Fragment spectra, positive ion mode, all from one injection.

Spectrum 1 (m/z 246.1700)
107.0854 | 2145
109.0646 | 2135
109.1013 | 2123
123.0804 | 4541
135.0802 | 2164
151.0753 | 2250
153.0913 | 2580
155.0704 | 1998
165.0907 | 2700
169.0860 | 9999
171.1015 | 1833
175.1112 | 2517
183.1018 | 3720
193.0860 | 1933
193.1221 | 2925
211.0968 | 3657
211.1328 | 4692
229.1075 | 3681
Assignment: Ion C12H24NO4+, likely [M+NH4]+ of C12H20O4; structure open. It comes off at 4.0 min.
Annotated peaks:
  107.0854 = C8H11+
  109.0646 = C7H9O+
  109.1013 = C8H13+
  135.0802 = C9H11O+
  151.0753 = C9H11O2+ (loss of C3H13NO2)
  153.0913 = C9H13O2+ (loss of C3H11NO2)
  165.0907 = C10H13O2+ (loss of C2H11NO2)
  169.0860 = C9H13O3+ (loss of C3H11NO)
  171.1015 = C9H15O3+ (loss of C3H9NO)
  175.1112 = C12H15O+ (loss of H9NO3)
  183.1018 = C10H15O3+ (loss of C2H9NO)
  193.1221 = C12H17O2+ (loss of 2 H2O + NH3)
  211.1328 = C12H19O3+ (loss of H2O + NH3)

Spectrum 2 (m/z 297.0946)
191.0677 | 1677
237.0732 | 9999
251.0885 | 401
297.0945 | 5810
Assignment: Ion C12H18NaO7+, likely [M+Na]+ of C12H18O7; structure open. Likely class: Carboxylic acids and derivatives. It comes off at 4.0 min.
Annotated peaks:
  191.0677 = C9H12NaO3+
  237.0732 = C10H14NaO5+ (loss of C2H4O2)
  251.0885 = C11H16NaO5+ (loss of CH2O2)
  297.0945 = precursor

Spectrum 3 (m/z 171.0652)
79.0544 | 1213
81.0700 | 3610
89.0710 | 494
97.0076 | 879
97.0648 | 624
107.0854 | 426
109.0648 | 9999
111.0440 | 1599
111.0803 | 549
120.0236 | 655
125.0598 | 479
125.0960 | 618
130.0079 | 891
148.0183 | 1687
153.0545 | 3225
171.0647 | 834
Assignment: Composition C8H11O4+; not identified further. It comes off at 4.0 min.
Annotated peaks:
  79.0544 = C6H7+ (loss of C2H4O4)
  81.0700 = C6H9+ (loss of C2H2O4)
  97.0648 = C6H9O+ (loss of C2H2O3)
  109.0648 = C7H9O+ (loss of CH2O3)
  111.0440 = C6H7O2+ (loss of C2H4O2)
  125.0598 = C7H9O2+ (loss of CH2O2)
  153.0545 = C8H9O3+ (loss of H2O)
  171.0647 = precursor

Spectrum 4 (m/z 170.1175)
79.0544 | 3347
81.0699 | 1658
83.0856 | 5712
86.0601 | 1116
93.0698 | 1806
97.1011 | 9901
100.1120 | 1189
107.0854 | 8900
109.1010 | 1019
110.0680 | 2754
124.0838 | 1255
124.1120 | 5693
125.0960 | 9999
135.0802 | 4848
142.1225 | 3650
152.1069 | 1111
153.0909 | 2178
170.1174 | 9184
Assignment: Composition C9H16NO2+; not identified further. It comes off at 4.0 min.
Annotated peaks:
  79.0544 = C6H7+ (loss of C3H9NO2)
  81.0699 = C6H9+ (loss of C3H7NO2)
  83.0856 = C6H11+ (loss of C3H5NO2)
  86.0601 = C4H8NO+ (loss of C5H8O)
  93.0698 = C7H9+ (loss of C2H7NO2)
  97.1011 = C7H13+ (loss of C2H3NO2)
  100.1120 = C6H14N+ (loss of C3H2O2)
  107.0854 = C8H11+ (loss of CH5NO2)
  109.1010 = C8H13+ (loss of CH3NO2)
  124.1120 = C8H14N+ (loss of CH2O2)
  125.0960 = C8H13O+ (loss of CH3NO)
  135.0802 = C9H11O+ (loss of H2O + NH3)
  142.1225 = C8H16NO+ (loss of CO)
  152.1069 = C9H14NO+ (loss of H2O)
  153.0909 = C9H13O2+ (loss of NH3)
  170.1174 = precursor

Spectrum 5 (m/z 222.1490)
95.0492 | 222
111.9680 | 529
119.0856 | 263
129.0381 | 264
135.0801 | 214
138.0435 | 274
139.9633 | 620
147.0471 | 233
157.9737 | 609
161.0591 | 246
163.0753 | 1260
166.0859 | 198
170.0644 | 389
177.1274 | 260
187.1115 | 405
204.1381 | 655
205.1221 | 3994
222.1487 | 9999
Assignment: Composition C13H20NO2+; not identified further. It comes off at 4.0 min.
Annotated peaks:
  95.0492 = C6H7O+
  119.0856 = C9H11+
  135.0801 = C9H11O+ (loss of C4H9NO)
  163.0753 = C10H11O2+ (loss of C3H9N)
  166.0859 = C9H12NO2+ (loss of C4H8)
  177.1274 = C12H17O+ (loss of CH3NO)
  187.1115 = C13H15O+ (loss of H2O + NH3)
  204.1381 = C13H18NO+ (loss of H2O)
  205.1221 = C13H17O2+ (loss of NH3)
  222.1487 = precursor

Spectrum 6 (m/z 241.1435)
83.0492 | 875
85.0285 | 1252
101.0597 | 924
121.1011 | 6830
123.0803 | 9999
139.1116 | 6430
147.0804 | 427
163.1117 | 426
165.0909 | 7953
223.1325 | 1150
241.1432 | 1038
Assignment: Ion C13H21O4+, likely [M+H]+ of C13H20O4; structure open. It comes off at 3.7 min.
Annotated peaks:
  83.0492 = C5H7O+
  85.0285 = C4H5O2+
  101.0597 = C5H9O2+
  121.1011 = C9H13+
  139.1116 = C9H15O+
  147.0804 = C10H11O+ (loss of C3H10O3)
  163.1117 = C11H15O+ (loss of C2H6O3)
  165.0909 = C10H13O2+ (loss of C3H8O2)
  223.1325 = C13H19O3+ (loss of H2O)
  241.1432 = precursor

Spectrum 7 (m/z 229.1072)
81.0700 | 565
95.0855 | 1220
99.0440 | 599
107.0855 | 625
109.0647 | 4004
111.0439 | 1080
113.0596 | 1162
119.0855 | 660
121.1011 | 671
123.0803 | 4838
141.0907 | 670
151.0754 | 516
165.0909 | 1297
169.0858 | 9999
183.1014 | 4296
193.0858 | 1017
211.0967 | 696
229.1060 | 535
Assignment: Composition C11H17O5+; not identified further. It comes off at 3.9 min.
Annotated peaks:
  81.0700 = C6H9+
  95.0855 = C7H11+
  99.0440 = C5H7O2+
  107.0855 = C8H11+
  109.0647 = C7H9O+
  111.0439 = C6H7O2+
  113.0596 = C6H9O2+
  119.0855 = C9H11+
  121.1011 = C9H13+
  141.0907 = C8H13O2+ (loss of C3H4O3)
  151.0754 = C9H11O2+ (loss of C2H6O3)
  165.0909 = C10H13O2+ (loss of CH2O2 + H2O)
  169.0858 = C9H13O3+ (loss of C2H4O2)
  183.1014 = C10H15O3+ (loss of CH2O2)
  193.0858 = C11H13O3+ (loss of 2 H2O)
  211.0967 = C11H15O4+ (loss of H2O)
  229.1060 = precursor

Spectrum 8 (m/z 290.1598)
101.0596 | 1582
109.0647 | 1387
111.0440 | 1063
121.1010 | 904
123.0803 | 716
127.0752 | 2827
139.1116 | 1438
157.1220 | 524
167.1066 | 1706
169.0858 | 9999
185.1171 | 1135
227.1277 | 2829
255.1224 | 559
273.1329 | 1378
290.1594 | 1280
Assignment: Composition C13H24NO6+; not identified further. It comes off at 3.9 min.
Annotated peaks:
  101.0596 = C5H9O2+
  109.0647 = C7H9O+
  111.0440 = C6H7O2+
  121.1010 = C9H13+
  127.0752 = C7H11O2+
  139.1116 = C9H15O+
  157.1220 = C9H17O2+
  167.1066 = C10H15O2+
  169.0858 = C9H13O3+
  185.1171 = C10H17O3+
  227.1277 = C12H19O4+ (loss of CH5NO2)
  255.1224 = C13H19O5+ (loss of H2O + NH3)
  273.1329 = C13H21O6+ (loss of NH3)
  290.1594 = precursor

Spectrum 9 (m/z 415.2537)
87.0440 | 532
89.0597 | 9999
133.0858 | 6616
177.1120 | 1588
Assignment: C18H38O10, [M+H]+: Nonaethylene glycol or an isomer (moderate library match). C(COCCOCCOCCOCCOCCO)OCCOCCOCCO. Class: Organooxygen compounds. It comes off at 3.8 min.
Annotated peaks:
  87.0440 = C4H7O2+
  89.0597 = C4H9O2+
  133.0858 = C6H13O3+
  177.1120 = C8H17O4+

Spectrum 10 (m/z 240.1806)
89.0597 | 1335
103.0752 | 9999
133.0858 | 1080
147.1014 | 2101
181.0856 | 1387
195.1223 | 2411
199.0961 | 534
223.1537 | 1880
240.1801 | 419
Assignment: Best structure, with high confidence: Tetraglyme, COCCOCCOCCOCCOC (C10H22O5, [M+NH4]+). Likely class: Organooxygen compounds. It comes off at 3.7 min.
Chance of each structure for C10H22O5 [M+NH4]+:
  Tetraglyme, COCCOCCOCCOCCOC, p=93%
  other, p=7%
Annotated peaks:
  89.0597 = C4H9O2+ from *COCCOC
  103.0752 = C5H11O2+ from *CCOCCOC
  147.1014 = C7H15O3+ from *CCOCCOCCOC
  195.1223 = C8H19O5+ (loss of C2H7N)
  223.1537 = C10H23O5+ (loss of NH3)
  240.1801 = precursor

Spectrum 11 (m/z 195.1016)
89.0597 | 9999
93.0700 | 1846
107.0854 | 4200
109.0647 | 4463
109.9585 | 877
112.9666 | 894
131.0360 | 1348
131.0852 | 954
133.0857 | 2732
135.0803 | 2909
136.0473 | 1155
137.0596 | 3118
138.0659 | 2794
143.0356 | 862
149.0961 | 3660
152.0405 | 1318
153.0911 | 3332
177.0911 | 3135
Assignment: Composition C11H15O3+; not identified further. It comes off at 3.9 min.
Annotated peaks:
  93.0700 = C7H9+
  107.0854 = C8H11+ (loss of C3H4O3)
  109.0647 = C7H9O+ (loss of C4H6O2)
  131.0852 = C10H11+ (loss of CH2O2 + H2O)
  135.0803 = C9H11O+ (loss of C2H4O2)
  137.0596 = C8H9O2+ (loss of C3H6O)
  149.0961 = C10H13O+ (loss of CH2O2)
  153.0911 = C9H13O2+ (loss of C2H2O)
  177.0911 = C11H13O2+ (loss of H2O)

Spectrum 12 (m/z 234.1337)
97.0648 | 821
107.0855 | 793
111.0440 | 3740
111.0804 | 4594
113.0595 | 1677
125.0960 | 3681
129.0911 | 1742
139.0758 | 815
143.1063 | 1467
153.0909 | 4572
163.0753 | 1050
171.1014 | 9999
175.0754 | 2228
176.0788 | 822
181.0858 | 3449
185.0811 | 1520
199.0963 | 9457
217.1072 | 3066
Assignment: Ion C10H20NO5+, likely [M+NH4]+ of C10H16O5; structure open. It comes off at 3.6 min.
Annotated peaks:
  97.0648 = C6H9O+
  107.0855 = C8H11+
  111.0440 = C6H7O2+
  111.0804 = C7H11O+
  113.0595 = C6H9O2+
  125.0960 = C8H13O+
  129.0911 = C7H13O2+
  139.0758 = C8H11O2+ (loss of C2H9NO3)
  143.1063 = C8H15O2+ (loss of C2H5NO3)
  153.0909 = C9H13O2+ (loss of CH7NO3)
  163.0753 = C10H11O2+ (loss of H9NO3)
  171.1014 = C9H15O3+ (loss of CH5NO2)
  181.0858 = C10H13O3+ (loss of 2 H2O + NH3)
  185.0811 = C9H13O4+ (loss of CH7NO)
  199.0963 = C10H15O4+ (loss of H2O + NH3)
  217.1072 = C10H17O5+ (loss of NH3)

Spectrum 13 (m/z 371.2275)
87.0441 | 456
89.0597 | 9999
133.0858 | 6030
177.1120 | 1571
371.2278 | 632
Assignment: Composition C16H35O9+; not identified further. Likely class: Organooxygen compounds. It comes off at 3.6 min.
Annotated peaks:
  87.0441 = C4H7O2+
  89.0597 = C4H9O2+
  133.0858 = C6H13O3+
  177.1120 = C8H17O4+
  371.2278 = precursor

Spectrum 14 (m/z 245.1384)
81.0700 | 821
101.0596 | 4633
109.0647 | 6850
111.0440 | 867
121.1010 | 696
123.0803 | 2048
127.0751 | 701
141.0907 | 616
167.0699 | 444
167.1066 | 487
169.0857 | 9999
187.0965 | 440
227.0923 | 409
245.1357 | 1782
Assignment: Composition C12H21O5+; not identified further. It comes off at 3.7 min.
Annotated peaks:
  81.0700 = C6H9+
  101.0596 = C5H9O2+
  109.0647 = C7H9O+
  111.0440 = C6H7O2+
  121.1010 = C9H13+
  127.0751 = C7H11O2+
  141.0907 = C8H13O2+
  167.0699 = C9H11O3+ (loss of C3H10O2)
  167.1066 = C10H15O2+ (loss of C2H6O3)
  169.0857 = C9H13O3+ (loss of C3H8O2)
  187.0965 = C9H15O4+ (loss of C3H6O)
  245.1357 = precursor

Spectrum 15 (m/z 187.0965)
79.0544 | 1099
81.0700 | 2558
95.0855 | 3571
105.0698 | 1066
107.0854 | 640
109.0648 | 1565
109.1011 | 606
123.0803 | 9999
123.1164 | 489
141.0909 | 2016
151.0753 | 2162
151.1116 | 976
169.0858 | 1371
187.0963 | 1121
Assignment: Ion C9H15O4+, likely [M+H]+ of C9H14O4; structure open. It comes off at 4.0 min.
Chance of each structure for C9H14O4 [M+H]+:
  3-(7-oxooxepan-2-yl)propanoic acid, O=C(O)CCC1CCCCC(=O)O1, p=6%
  other, p=94%
Annotated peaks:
  79.0544 = C6H7+
  81.0700 = C6H9+
  95.0855 = C7H11+ (loss of C2H4O4)
  105.0698 = C8H9+ (loss of CH6O4)
  107.0854 = C8H11+ (loss of CH4O4)
  109.0648 = C7H9O+ (loss of C2H6O3)
  109.1011 = C8H13+ (loss of CH2O4)
  141.0909 = C8H13O2+ (loss of CH2O2)
  151.0753 = C9H11O2+ (loss of 2 H2O)
  169.0858 = C9H13O3+ (loss of H2O)
  187.0963 = precursor

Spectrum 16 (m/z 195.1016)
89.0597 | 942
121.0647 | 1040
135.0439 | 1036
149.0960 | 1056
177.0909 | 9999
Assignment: Ion C11H15O3+, likely [M+H]+ of C11H14O3; structure open. It comes off at 3.5 min.
Chance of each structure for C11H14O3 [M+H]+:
  CCCc1cc(C)c(C=CC(=O)O)o1 (in silico), p=9%
  Auxofuran, CCCc1coc2c1C(O)CCC2=O, p=7%
  other, p=84%
Annotated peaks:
  121.0647 = C8H9O+ (loss of C3H6O2)
  135.0439 = C8H7O2+ (loss of C3H8O)
  149.0960 = C10H13O+ (loss of CH2O2)
  177.0909 = C11H13O2+ (loss of H2O)

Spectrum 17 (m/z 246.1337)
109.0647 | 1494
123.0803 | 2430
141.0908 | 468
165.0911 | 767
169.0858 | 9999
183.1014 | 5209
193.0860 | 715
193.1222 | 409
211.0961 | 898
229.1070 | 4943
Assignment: Ion C11H20NO5+, likely [M+NH4]+ of C11H16O5; structure open. It comes off at 3.9 min.
Annotated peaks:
  109.0647 = C7H9O+
  141.0908 = C8H13O2+
  165.0911 = C10H13O2+ (loss of CH7NO3)
  169.0858 = C9H13O3+ (loss of C2H7NO2)
  183.1014 = C10H15O3+ (loss of CH5NO2)
  193.0860 = C11H13O3+ (loss of 2 H2O + NH3)
  211.0961 = C11H15O4+ (loss of H2O + NH3)
  229.1070 = C11H17O5+ (loss of NH3)

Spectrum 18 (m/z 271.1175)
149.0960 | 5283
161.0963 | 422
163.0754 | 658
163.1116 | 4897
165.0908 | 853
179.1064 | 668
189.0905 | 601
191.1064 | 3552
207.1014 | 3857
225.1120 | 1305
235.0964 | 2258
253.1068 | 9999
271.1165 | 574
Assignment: Ion C13H19O6+, likely [M+H]+ of C13H18O6; structure open. It comes off at 3.8 min.
Annotated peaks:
  149.0960 = C10H13O+
  161.0963 = C11H13O+
  163.0754 = C10H11O2+
  163.1116 = C11H15O+
  165.0908 = C10H13O2+
  179.1064 = C11H15O2+ (loss of C2H4O4)
  189.0905 = C12H13O2+ (loss of CH6O4)
  191.1064 = C12H15O2+ (loss of CH4O4)
  207.1014 = C12H15O3+ (loss of CH2O2 + H2O)
  225.1120 = C12H17O4+ (loss of CH2O2)
  235.0964 = C13H15O4+ (loss of 2 H2O)
  253.1068 = C13H17O5+ (loss of H2O)
  271.1165 = precursor

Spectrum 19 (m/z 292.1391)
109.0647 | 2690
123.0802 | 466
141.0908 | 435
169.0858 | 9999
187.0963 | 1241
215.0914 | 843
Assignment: Composition C12H22NO7+; not identified further. It comes off at 4.0 min.
Annotated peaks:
  109.0647 = C7H9O+
  141.0908 = C8H13O2+
  169.0858 = C9H13O3+
  187.0963 = C9H15O4+
  215.0914 = C10H15O5+ (loss of C2H7NO2)

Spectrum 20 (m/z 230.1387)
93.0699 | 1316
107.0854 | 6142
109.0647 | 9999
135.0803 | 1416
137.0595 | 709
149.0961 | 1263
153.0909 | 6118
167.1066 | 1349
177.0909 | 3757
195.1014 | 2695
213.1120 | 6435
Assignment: Composition C11H20NO4+; not identified further. It comes off at 3.9 min.
Annotated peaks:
  93.0699 = C7H9+
  107.0854 = C8H11+
  109.0647 = C7H9O+
  135.0803 = C9H11O+ (loss of C2H9NO3)
  137.0595 = C8H9O2+ (loss of C3H11NO2)
  149.0961 = C10H13O+ (loss of CH7NO3)
  153.0909 = C9H13O2+ (loss of C2H7NO2)
  167.1066 = C10H15O2+ (loss of CH5NO2)
  177.0909 = C11H13O2+ (loss of 2 H2O + NH3)
  195.1014 = C11H15O3+ (loss of H2O + NH3)
  213.1120 = C11H17O4+ (loss of NH3)

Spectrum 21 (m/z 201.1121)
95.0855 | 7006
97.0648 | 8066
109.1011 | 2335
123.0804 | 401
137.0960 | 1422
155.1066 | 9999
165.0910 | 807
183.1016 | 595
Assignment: Ion C10H17O4+, likely [M+H]+ of C10H16O4; structure open. It comes off at 4.0 min.
Annotated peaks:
  95.0855 = C7H11+
  97.0648 = C6H9O+
  109.1011 = C8H13+ (loss of C2H4O4)
  137.0960 = C9H13O+ (loss of CH2O2 + H2O)
  155.1066 = C9H15O2+ (loss of CH2O2)
  165.0910 = C10H13O2+ (loss of 2 H2O)
  183.1016 = C10H15O3+ (loss of H2O)

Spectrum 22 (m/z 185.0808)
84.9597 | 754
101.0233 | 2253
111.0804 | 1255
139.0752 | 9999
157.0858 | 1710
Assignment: Composition C9H13O4+; not identified further. It comes off at 3.7 min.
Annotated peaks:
  101.0233 = C4H5O3+ (loss of C5H8O)
  111.0804 = C7H11O+ (loss of C2H2O3)
  139.0752 = C8H11O2+ (loss of CH2O2)
  157.0858 = C8H13O3+ (loss of CO)

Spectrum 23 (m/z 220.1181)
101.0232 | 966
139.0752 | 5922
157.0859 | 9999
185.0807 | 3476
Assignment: Composition C9H18NO5+; not identified further. It comes off at 3.7 min.
Annotated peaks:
  101.0232 = C4H5O3+
  139.0752 = C8H11O2+ (loss of CH7NO3)
  157.0859 = C8H13O3+ (loss of CH5NO2)
  185.0807 = C9H13O4+ (loss of H2O + NH3)

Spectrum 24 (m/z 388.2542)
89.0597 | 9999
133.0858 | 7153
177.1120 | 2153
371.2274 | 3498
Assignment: Best structure, with high confidence: Octaethylene glycol, OCCOCCOCCOCCOCCOCCOCCOCCO (C16H34O9, [M+NH4]+). Likely class: Organooxygen compounds. It comes off at 3.6 min.
Chance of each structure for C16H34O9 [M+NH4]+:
  Octaethylene glycol, OCCOCCOCCOCCOCCOCCOCCOCCO, p=92%
  other, p=8%
Annotated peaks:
  89.0597 = C4H9O2+ from *CCOCCO
  133.0858 = C6H13O3+ from *CCOCCOCCO
  177.1120 = C8H17O4+ from *CCOCCOCCOCCO
  371.2274 = C16H35O9+ (loss of NH3)

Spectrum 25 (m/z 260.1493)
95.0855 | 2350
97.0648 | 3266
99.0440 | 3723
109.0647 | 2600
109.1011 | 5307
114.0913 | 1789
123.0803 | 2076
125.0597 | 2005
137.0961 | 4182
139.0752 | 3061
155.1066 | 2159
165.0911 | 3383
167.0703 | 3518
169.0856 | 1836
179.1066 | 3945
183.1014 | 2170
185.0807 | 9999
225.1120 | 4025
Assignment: Composition C12H22NO5+; not identified further. It comes off at 3.7 min.
Annotated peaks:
  95.0855 = C7H11+
  97.0648 = C6H9O+
  99.0440 = C5H7O2+
  109.0647 = C7H9O+
  109.1011 = C8H13+
  125.0597 = C7H9O2+
  137.0961 = C9H13O+
  139.0752 = C8H11O2+
  155.1066 = C9H15O2+
  165.0911 = C10H13O2+ (loss of C2H9NO3)
  167.0703 = C9H11O3+ (loss of C3H11NO2)
  169.0856 = C9H13O3+ (loss of C3H9NO2)
  179.1066 = C11H15O2+ (loss of CH7NO3)
  183.1014 = C10H15O3+ (loss of C2H7NO2)
  185.0807 = C9H13O4+ (loss of C3H9NO)
  225.1120 = C12H17O4+ (loss of H2O + NH3)

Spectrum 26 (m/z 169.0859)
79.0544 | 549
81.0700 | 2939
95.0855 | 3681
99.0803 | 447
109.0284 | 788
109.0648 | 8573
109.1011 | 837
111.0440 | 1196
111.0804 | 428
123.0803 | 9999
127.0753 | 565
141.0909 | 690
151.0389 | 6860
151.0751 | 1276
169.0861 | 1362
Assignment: Composition C9H13O3+; not identified further. It comes off at 4.0 min.
Chance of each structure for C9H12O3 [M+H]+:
  3-methyl-2-(3-oxobutyl)-2H-furan-5-one, CC(=O)CCC1OC(=O)C=C1C, p=6%
  Epoxyoxophorone, CC1(C)CC(=O)C2OC2(C)C1=O, p=4%
  2-(3-oxobutyl)cyclopentane-1,3-dione, CC(=O)CCC1C(=O)CCC1=O, p=3%
  CC(=O)CCC1=C(C)COC1=O (in silico), p=3%
  other, p=84%
Annotated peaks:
  79.0544 = C6H7+ (loss of C3H6O3)
  81.0700 = C6H9+ (loss of C3H4O3)
  95.0855 = C7H11+ (loss of C2H2O3)
  99.0803 = C6H11O+ (loss of C3H2O2)
  109.0284 = C6H5O2+ (loss of C3H8O)
  109.0648 = C7H9O+ (loss of C2H4O2)
  111.0440 = C6H7O2+ (loss of C3H6O)
  111.0804 = C7H11O+ (loss of C2H2O2)
  127.0753 = C7H11O2+ (loss of C2H2O)
  141.0909 = C8H13O2+ (loss of CO)
  151.0751 = C9H11O2+ (loss of H2O)
  169.0861 = precursor

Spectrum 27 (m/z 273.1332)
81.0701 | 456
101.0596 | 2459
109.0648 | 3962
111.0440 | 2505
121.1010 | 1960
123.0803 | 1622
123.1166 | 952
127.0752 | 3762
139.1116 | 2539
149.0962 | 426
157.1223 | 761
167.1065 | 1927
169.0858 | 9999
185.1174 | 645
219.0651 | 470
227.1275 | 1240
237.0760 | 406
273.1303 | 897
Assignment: Ion C13H21O6+, likely [M+H]+ of C13H20O6; structure open. It comes off at 3.9 min.
Annotated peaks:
  81.0701 = C6H9+
  101.0596 = C5H9O2+
  109.0648 = C7H9O+
  111.0440 = C6H7O2+
  121.1010 = C9H13+
  123.1166 = C9H15+
  127.0752 = C7H11O2+
  139.1116 = C9H15O+
  149.0962 = C10H13O+
  157.1223 = C9H17O2+
  167.1065 = C10H15O2+
  169.0858 = C9H13O3+
  185.1174 = C10H17O3+ (loss of C3H4O3)
  227.1275 = C12H19O4+ (loss of CH2O2)
  273.1303 = precursor

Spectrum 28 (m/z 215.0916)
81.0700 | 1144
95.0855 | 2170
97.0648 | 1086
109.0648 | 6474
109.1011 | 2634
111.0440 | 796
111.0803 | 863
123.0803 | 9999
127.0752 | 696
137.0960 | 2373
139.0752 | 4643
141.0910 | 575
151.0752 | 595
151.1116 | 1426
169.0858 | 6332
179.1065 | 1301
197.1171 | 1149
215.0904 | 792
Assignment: Composition C10H15O5+; not identified further. It comes off at 4.0 min.
Annotated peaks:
  81.0700 = C6H9+
  95.0855 = C7H11+
  97.0648 = C6H9O+
  109.0648 = C7H9O+
  109.1011 = C8H13+
  111.0440 = C6H7O2+
  111.0803 = C7H11O+
  127.0752 = C7H11O2+ (loss of C3H4O3)
  137.0960 = C9H13O+ (loss of CH2O4)
  139.0752 = C8H11O2+ (loss of C2H4O3)
  141.0910 = C8H13O2+ (loss of C2H2O3)
  151.0752 = C9H11O2+ (loss of CH2O2 + H2O)
  169.0858 = C9H13O3+ (loss of CH2O2)
  215.0904 = precursor

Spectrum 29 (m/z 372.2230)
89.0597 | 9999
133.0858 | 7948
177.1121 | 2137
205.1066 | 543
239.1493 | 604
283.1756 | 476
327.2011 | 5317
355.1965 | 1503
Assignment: Ion C15H34NO9+, likely [M+NH4]+ of C15H30O9; structure open. Likely class: Carboxylic acids and derivatives. It comes off at 4.0 min.
Chance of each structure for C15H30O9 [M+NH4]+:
  O=COCCOCCOCCOCCOCCOCCOCCO (in silico), p=22%
  O=C(O)CCOCCOCCOCCOCCOCCOCCO, p=5%
  other, p=73%
Annotated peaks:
  89.0597 = C4H9O2+
  133.0858 = C6H13O3+
  177.1121 = C8H17O4+
  239.1493 = C10H23O6+
  283.1756 = C12H27O7+ (loss of C3H7NO2)
  327.2011 = C14H31O8+ (loss of CH3NO)
  355.1965 = C15H31O9+ (loss of NH3)

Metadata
Acquired on: Q Exactive
Run type: blank
Dataset: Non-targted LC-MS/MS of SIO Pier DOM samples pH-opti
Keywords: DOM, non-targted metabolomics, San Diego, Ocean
